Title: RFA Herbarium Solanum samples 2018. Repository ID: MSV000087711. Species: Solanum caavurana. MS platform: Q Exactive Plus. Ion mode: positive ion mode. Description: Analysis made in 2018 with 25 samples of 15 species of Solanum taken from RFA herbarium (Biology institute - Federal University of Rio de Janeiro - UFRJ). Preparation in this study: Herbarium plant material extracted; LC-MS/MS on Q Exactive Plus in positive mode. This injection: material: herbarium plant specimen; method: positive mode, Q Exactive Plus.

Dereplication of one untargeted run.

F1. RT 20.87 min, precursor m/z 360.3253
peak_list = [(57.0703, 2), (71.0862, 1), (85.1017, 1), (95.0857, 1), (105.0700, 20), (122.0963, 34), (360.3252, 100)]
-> Likely formula C24H41NO ([M+H]+, ion C24H42NO+). Likely class: Fatty Acyls. Confidence 0.99.
Peak assignments: 57.0703 C4H9+; 105.0700 C8H9+; 122.0963 C8H12N+; 360.3252 C24H42NO+ precursor
Structure candidates for C24H41NO [M+H]+, most likely first: C16 0 N-Acyl 2-phenylethylamine, CCCCCCCCCCCCCCCC(=O)NCCc1ccccc1: 0.30; other: 0.70

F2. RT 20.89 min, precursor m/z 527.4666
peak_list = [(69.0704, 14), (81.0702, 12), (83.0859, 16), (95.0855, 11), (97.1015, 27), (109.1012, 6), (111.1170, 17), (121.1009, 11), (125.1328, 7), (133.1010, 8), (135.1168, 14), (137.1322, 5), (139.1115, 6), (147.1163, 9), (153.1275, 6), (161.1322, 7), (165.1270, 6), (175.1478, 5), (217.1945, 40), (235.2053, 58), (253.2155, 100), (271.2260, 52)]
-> Likely formula C32H62O5 ([M+H]+, ion C32H63O5+). Confidence 0.78.
Peak assignments: 69.0704 C5H9+; 81.0702 C6H9+; 83.0859 C6H11+; 95.0855 C7H11+; 97.1015 C7H13+; 109.1012 C8H13+; 111.1170 C8H15+; 121.1009 C9H13+; 125.1328 C9H17+; 133.1010 C10H13+; 135.1168 C10H15+; 137.1322 C10H17+; 139.1115 C9H15O+; 147.1163 C11H15+; 153.1275 C10H17O+; 161.1322 C12H17+; 165.1270 C11H17O+; 175.1478 C13H19+; 217.1945 C16H25+; 235.2053 C16H27O+; 253.2155 C16H29O2+; 271.2260 C16H31O3+

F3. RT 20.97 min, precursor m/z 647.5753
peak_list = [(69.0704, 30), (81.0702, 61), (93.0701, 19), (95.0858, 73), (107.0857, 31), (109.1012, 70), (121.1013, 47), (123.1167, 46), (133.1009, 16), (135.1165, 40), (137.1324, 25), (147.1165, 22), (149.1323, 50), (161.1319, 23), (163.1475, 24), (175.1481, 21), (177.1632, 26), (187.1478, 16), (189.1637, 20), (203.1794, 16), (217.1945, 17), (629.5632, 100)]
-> The ion is best explained as C45H75O2+.
Peak assignments: 69.0704 C5H9+; 81.0702 C6H9+; 93.0701 C7H9+; 95.0858 C7H11+; 107.0857 C8H11+; 109.1012 C8H13+; 121.1013 C9H13+; 123.1167 C9H15+; 133.1009 C10H13+; 135.1165 C10H15+; 137.1324 C10H17+; 147.1165 C11H15+; 149.1323 C11H17+; 161.1319 C12H17+; 163.1475 C12H19+; 175.1481 C13H19+; 177.1632 C13H21+; 187.1478 C14H19+; 189.1637 C14H21+; 203.1794 C15H23+; 217.1945 C16H25+; 629.5632 C45H73O+

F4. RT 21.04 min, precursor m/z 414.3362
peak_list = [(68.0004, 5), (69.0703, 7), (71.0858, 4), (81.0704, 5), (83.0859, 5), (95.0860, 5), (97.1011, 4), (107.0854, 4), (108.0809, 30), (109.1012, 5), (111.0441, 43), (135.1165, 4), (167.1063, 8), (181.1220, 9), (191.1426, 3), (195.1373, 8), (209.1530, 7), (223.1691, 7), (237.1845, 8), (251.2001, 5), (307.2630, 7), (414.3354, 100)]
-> The ion is C27H44NO2+. Confidence 0.97.
Peak assignments: 69.0703 C5H9+; 71.0858 C5H11+; 81.0704 C6H9+; 83.0859 C6H11+; 95.0860 C7H11+; 97.1011 C7H13+; 107.0854 C8H11+; 108.0809 C7H10N+; 109.1012 C8H13+; 111.0441 C6H7O2+; 135.1165 C10H15+; 167.1063 C10H15O2+; 181.1220 C11H17O2+; 191.1426 C13H19O+; 195.1373 C12H19O2+; 209.1530 C13H21O2+; 223.1691 C14H23O2+; 237.1845 C15H25O2+; 251.2001 C16H27O2+; 307.2630 C20H35O2+; 414.3354 C27H44NO2+ precursor

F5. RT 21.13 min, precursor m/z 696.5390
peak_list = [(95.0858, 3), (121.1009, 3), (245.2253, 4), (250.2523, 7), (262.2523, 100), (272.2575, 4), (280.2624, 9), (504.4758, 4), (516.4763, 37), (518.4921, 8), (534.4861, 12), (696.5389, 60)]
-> Likely formula C40H73NO8 ([M+H]+, ion C40H74NO8+). Likely class: Sphingolipids. Confidence 0.95.
Peak assignments: 245.2253 C18H29+; 250.2523 C17H32N+; 262.2523 C18H32N+; 280.2624 C18H34NO+; 516.4763 C34H62NO2+; 518.4921 C34H64NO2+; 534.4861 C34H64NO3+; 696.5389 C40H74NO8+ precursor

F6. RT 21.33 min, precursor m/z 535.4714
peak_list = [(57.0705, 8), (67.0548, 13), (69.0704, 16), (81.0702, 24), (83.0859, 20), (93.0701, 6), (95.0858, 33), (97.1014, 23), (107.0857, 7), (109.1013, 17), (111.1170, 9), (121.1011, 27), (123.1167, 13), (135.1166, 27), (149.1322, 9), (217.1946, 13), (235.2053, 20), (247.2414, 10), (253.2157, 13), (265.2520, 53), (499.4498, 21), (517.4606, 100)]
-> Tentative composition C34H63O4+. Confidence 0.77.
Peak assignments: 57.0705 C4H9+; 67.0548 C5H7+; 69.0704 C5H9+; 81.0702 C6H9+; 83.0859 C6H11+; 93.0701 C7H9+; 95.0858 C7H11+; 97.1014 C7H13+; 107.0857 C8H11+; 109.1013 C8H13+; 111.1170 C8H15+; 121.1011 C9H13+; 123.1167 C9H15+; 135.1166 C10H15+; 149.1322 C11H17+; 217.1946 C16H25+; 235.2053 C16H27O+; 247.2414 C18H31+; 253.2157 C16H29O2+; 265.2520 C18H33O+; 499.4498 C34H59O2+; 517.4606 C34H61O3+

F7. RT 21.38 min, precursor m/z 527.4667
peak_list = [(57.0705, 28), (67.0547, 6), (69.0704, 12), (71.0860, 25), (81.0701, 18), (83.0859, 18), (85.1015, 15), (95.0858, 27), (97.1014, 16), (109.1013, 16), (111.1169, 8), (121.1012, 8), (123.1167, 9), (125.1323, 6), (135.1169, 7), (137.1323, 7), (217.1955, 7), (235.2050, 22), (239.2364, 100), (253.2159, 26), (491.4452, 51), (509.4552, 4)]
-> Likely formula C32H62O5 ([M+H]+, ion C32H63O5+). Confidence 0.78.
Peak assignments: 57.0705 C4H9+; 67.0547 C5H7+; 69.0704 C5H9+; 71.0860 C5H11+; 81.0701 C6H9+; 83.0859 C6H11+; 85.1015 C6H13+; 95.0858 C7H11+; 97.1014 C7H13+; 109.1013 C8H13+; 111.1169 C8H15+; 121.1012 C9H13+; 123.1167 C9H15+; 125.1323 C9H17+; 135.1169 C10H15+; 137.1323 C10H17+; 217.1955 C16H25+; 235.2050 C16H27O+; 239.2364 C16H31O+; 253.2159 C16H29O2+; 491.4452 C32H59O3+

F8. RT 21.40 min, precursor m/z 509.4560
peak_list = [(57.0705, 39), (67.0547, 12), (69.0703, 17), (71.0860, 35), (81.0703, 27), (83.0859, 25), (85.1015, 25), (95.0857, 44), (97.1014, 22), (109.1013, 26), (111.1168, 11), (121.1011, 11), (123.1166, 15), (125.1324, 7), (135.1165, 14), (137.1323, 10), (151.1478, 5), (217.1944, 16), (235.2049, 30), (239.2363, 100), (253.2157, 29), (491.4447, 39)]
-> The ion is C32H61O4+. Confidence 0.98.
Peak assignments: 57.0705 C4H9+; 67.0547 C5H7+; 69.0703 C5H9+; 71.0860 C5H11+; 81.0703 C6H9+; 83.0859 C6H11+; 85.1015 C6H13+; 95.0857 C7H11+; 97.1014 C7H13+; 109.1013 C8H13+; 111.1168 C8H15+; 121.1011 C9H13+; 123.1166 C9H15+; 125.1324 C9H17+; 135.1165 C10H15+; 137.1323 C10H17+; 151.1478 C11H19+; 217.1944 C16H25+; 235.2049 C16H27O+; 239.2363 C16H31O+; 253.2157 C16H29O2+; 491.4447 C32H59O3+

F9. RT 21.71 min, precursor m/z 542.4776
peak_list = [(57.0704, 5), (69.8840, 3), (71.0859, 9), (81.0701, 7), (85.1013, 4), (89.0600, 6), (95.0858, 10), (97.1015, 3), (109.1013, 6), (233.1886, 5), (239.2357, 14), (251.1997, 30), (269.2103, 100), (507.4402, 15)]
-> Likely formula C32H60O5 ([M+NH4]+, ion C32H64NO5+). Confidence 0.99.
Peak assignments: 57.0704 C4H9+; 71.0859 C5H11+; 81.0701 C6H9+; 95.0858 C7H11+; 109.1013 C8H13+; 239.2357 C16H31O+; 251.1997 C16H27O2+; 269.2103 C16H29O3+; 507.4402 C32H59O4+

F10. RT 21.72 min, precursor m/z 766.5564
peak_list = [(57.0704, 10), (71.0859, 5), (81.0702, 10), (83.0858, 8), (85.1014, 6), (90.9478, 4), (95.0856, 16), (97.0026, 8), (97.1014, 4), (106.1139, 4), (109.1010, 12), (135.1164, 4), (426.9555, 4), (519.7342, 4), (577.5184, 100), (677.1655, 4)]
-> phosphatidylglycerol (or its isomer BMP); PG 34:1; C40H77O10P; [M+NH4]+.
Peak assignments: 57.0704 C4H9+; 71.0859 C5H11+; 81.0702 C6H9+; 83.0858 C6H11+; 85.1014 C6H13+; 95.0856 C7H11+; 97.1014 C7H13+; 109.1010 C8H13+; 135.1164 C10H15+; 577.5184 C37H69O4+
